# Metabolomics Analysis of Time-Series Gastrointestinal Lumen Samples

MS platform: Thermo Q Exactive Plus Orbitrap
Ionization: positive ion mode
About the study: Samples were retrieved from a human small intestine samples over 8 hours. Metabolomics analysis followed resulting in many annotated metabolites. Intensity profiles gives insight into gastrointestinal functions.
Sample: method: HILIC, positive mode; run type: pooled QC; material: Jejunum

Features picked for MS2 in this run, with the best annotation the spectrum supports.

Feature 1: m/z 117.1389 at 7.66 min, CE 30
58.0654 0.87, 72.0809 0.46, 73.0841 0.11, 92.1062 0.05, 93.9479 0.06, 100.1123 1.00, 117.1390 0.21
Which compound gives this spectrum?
Ion C6H17N2+, likely [M+H]+ of C6H16N2; structure open. Likely class: Organonitrogen compounds.
Peak assignments: 58.0654 = C3H8N+ (C3H9N lost); 72.0809 = C4H10N+ (C2H7N lost); 100.1123 = C6H14N+ (NH3 lost); 117.1390 = precursor

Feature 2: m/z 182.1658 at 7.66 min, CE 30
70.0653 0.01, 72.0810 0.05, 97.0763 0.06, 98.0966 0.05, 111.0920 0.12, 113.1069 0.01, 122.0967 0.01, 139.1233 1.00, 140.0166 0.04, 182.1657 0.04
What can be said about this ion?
Ion C10H20N3+, likely [M+H]+ of C10H19N3; structure open.
Peak assignments: 72.0810 = C4H10N+; 97.0763 = C5H9N2+ (C5H11N lost); 98.0966 = C6H12N+ (C4H8N2 lost); 111.0920 = C6H11N2+ (C4H9N lost); 139.1233 = C8H15N2+ (C2H5N lost); 182.1657 = precursor

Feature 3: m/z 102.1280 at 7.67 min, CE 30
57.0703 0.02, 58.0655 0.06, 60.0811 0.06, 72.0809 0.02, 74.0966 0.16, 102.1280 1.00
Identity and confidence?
The ion is C6H16N+. Likely class: Organonitrogen compounds.
Peak assignments: 57.0703 = C4H9+ (C2H7N lost); 58.0655 = C3H8N+ (C3H8 lost); 60.0811 = C3H10N+ (C3H6 lost); 72.0809 = C4H10N+ (C2H6 lost); 74.0966 = C4H12N+ (C2H4 lost); 102.1280 = precursor

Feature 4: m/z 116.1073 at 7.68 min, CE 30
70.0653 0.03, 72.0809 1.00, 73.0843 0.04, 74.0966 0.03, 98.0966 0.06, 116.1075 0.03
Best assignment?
The ion is C6H14NO+.
Peak assignments: 72.0809 = C4H10N+ (C2H4O lost); 98.0966 = C6H12N+ (H2O lost); 116.1075 = precursor

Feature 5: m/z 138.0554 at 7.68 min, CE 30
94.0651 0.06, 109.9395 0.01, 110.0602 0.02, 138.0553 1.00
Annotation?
The ion is C7H8NO2+.
Peak assignments: 94.0651 = C6H8N+ (CO2 lost); 110.0602 = C6H8NO+ (CO lost); 138.0553 = precursor

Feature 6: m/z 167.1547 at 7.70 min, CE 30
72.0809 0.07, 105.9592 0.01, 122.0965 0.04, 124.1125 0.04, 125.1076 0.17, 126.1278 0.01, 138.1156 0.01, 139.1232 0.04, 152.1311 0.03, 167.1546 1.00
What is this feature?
The ion is C10H19N2+.
Peak assignments: 72.0809 = C4H10N+ (C6H9N lost); 122.0965 = C8H12N+ (C2H7N lost); 124.1125 = C8H14N+ (C2H5N lost); 125.1076 = C7H13N2+ (C3H6 lost); 126.1278 = C8H16N+ (C2H3N lost); 139.1232 = C8H15N2+ (C2H4 lost); 167.1546 = precursor

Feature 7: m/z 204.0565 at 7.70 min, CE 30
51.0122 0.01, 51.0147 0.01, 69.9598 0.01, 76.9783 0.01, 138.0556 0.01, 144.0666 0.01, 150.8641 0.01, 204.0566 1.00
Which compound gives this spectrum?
No confident match or formula.

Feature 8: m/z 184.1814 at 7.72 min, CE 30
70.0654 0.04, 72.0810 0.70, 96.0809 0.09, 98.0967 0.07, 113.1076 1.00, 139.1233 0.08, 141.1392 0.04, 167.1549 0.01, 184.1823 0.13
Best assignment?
The ion is C10H22N3+.
Peak assignments: 70.0654 = C4H8N+; 72.0810 = C4H10N+; 96.0809 = C6H10N+ (C4H12N2 lost); 98.0967 = C6H12N+ (C4H10N2 lost); 113.1076 = C6H13N2+ (C4H9N lost); 139.1233 = C8H15N2+ (C2H7N lost); 141.1392 = C8H17N2+ (C2H5N lost); 184.1823 = precursor

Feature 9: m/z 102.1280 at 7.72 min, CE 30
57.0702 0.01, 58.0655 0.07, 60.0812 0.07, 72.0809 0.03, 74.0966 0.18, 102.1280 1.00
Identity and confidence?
The ion is C6H16N+. Likely class: Organonitrogen compounds.
Peak assignments: 57.0702 = C4H9+ (C2H7N lost); 58.0655 = C3H8N+ (C3H8 lost); 60.0812 = C3H10N+ (C3H6 lost); 72.0809 = C4H10N+ (C2H6 lost); 74.0966 = C4H12N+ (C2H4 lost); 102.1280 = precursor

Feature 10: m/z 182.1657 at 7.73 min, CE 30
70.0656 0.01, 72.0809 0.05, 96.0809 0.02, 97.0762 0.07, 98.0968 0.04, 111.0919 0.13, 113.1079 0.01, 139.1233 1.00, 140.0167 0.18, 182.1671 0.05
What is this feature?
Ion C10H20N3+, likely [M+H]+ of C10H19N3; structure open.
Peak assignments: 72.0809 = C4H10N+; 97.0762 = C5H9N2+ (C5H11N lost); 98.0968 = C6H12N+ (C4H8N2 lost); 111.0919 = C6H11N2+ (C4H9N lost); 139.1233 = C8H15N2+ (C2H5N lost); 182.1671 = precursor

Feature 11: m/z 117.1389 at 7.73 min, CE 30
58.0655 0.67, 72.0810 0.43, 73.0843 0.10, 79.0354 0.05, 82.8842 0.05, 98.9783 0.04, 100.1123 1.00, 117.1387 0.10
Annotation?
Ion C6H17N2+, likely [M+H]+ of C6H16N2; structure open. Likely class: Organonitrogen compounds.
Peak assignments: 58.0655 = C3H8N+ (C3H9N lost); 72.0810 = C4H10N+ (C2H7N lost); 100.1123 = C6H14N+ (NH3 lost); 117.1387 = precursor

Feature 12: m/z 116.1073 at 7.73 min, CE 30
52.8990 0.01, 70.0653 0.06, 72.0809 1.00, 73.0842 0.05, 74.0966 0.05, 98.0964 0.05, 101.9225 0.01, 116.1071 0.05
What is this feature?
The ion is C6H14NO+.
Peak assignments: 70.0653 = C4H8N+ (C2H6O lost); 72.0809 = C4H10N+ (C2H4O lost); 74.0966 = C4H12N+ (C2H2O lost); 98.0964 = C6H12N+ (H2O lost); 116.1071 = precursor

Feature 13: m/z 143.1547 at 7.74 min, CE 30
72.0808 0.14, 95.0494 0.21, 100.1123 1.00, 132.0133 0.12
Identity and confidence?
The ion is C8H19N2+.
Peak assignments: 72.0808 = C4H10N+ (C4H9N lost); 100.1123 = C6H14N+ (C2H5N lost)

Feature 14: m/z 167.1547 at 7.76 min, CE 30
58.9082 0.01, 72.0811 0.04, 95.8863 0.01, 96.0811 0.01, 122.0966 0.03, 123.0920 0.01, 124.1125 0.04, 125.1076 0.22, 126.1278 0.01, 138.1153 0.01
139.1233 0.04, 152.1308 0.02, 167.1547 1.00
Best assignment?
The ion is C10H19N2+.
Peak assignments: 72.0811 = C4H10N+ (C6H9N lost); 96.0811 = C6H10N+ (C4H9N lost); 122.0966 = C8H12N+ (C2H7N lost); 124.1125 = C8H14N+ (C2H5N lost); 125.1076 = C7H13N2+ (C3H6 lost); 139.1233 = C8H15N2+ (C2H4 lost); 167.1547 = precursor

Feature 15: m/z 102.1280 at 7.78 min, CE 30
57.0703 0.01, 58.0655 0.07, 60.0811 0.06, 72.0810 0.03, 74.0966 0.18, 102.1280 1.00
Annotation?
The ion is C6H16N+. Likely class: Organonitrogen compounds.
Peak assignments: 57.0703 = C4H9+ (C2H7N lost); 58.0655 = C3H8N+ (C3H8 lost); 60.0811 = C3H10N+ (C3H6 lost); 72.0810 = C4H10N+ (C2H6 lost); 74.0966 = C4H12N+ (C2H4 lost); 102.1280 = precursor

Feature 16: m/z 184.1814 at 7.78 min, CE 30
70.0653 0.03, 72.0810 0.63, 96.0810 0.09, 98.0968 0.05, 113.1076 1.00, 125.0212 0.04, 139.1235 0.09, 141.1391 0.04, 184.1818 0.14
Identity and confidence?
The ion is C10H22N3+.
Peak assignments: 72.0810 = C4H10N+; 96.0810 = C6H10N+ (C4H12N2 lost); 98.0968 = C6H12N+ (C4H10N2 lost); 113.1076 = C6H13N2+ (C4H9N lost); 139.1235 = C8H15N2+ (C2H7N lost); 141.1391 = C8H17N2+ (C2H5N lost); 184.1818 = precursor

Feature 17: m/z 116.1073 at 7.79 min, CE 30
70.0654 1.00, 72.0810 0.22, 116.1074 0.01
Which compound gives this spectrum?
The ion is C6H14NO+.
Peak assignments: 70.0654 = C4H8N+ (C2H6O lost); 72.0810 = C4H10N+ (C2H4O lost); 116.1074 = precursor

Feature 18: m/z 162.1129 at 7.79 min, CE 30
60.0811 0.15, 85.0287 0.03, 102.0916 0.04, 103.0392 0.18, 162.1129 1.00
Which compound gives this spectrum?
The ion is C7H16NO3+.
Peak assignments: 60.0811 = C3H10N+; 85.0287 = C4H5O2+ (C3H11NO lost); 102.0916 = C5H12NO+ (C2H4O2 lost); 103.0392 = C4H7O3+ (C3H9N lost); 162.1129 = precursor

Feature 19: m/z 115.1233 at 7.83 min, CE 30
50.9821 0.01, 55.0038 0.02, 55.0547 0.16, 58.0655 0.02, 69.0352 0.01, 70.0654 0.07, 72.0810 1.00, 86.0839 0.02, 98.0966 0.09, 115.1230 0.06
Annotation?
Ion C6H15N2+, likely [M+H]+ of C6H14N2; structure open.
Peak assignments: 55.0547 = C4H7+ (C2H8N2 lost); 70.0654 = C4H8N+ (C2H7N lost); 72.0810 = C4H10N+ (C2H5N lost); 98.0966 = C6H12N+ (NH3 lost); 115.1230 = precursor
Ranked candidates for C6H14N2 [M+H]+: 2,4,5-trimethylimidazolidine, CC1NC(C)C(C)N1 0.04; 2-methyl-1,3-diazepane, CC1NCCCCN1 0.04; N'-ethenylbutane-1,4-diamine, C=CNCCCCN 0.04; 2-(aziridin-1-yl)-2-methylpropan-1-amine, CC(C)(CN)N1CC1 0.03; not listed 0.85

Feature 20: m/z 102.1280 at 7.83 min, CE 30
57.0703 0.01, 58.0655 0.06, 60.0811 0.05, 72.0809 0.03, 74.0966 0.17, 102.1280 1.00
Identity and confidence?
The ion is C6H16N+. Likely class: Organonitrogen compounds.
Peak assignments: 57.0703 = C4H9+ (C2H7N lost); 58.0655 = C3H8N+ (C3H8 lost); 60.0811 = C3H10N+ (C3H6 lost); 72.0809 = C4H10N+ (C2H6 lost); 74.0966 = C4H12N+ (C2H4 lost); 102.1280 = precursor

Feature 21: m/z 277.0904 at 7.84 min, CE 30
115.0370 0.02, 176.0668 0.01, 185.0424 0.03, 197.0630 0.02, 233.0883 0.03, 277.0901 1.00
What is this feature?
Ion C9H18NaO8+, likely [M+Na]+ of C9H18O8; structure open.
Peak assignments: 115.0370 = C3H8NaO3+; 185.0424 = C6H10NaO5+ (C3H8O3 lost); 277.0901 = precursor
Ranked candidates for C9H18O8 [M+Na]+: OCC(O)COC1OC(CO)C(O)C(O)C1O 0.50; 2-(alpha-galactosyl)glycerol, OCC(CO)OC1OC(CO)C(O)C(O)C1O 0.21; not listed 0.29

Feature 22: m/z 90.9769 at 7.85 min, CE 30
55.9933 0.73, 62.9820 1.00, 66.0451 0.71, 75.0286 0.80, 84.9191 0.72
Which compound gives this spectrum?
Not annotated.
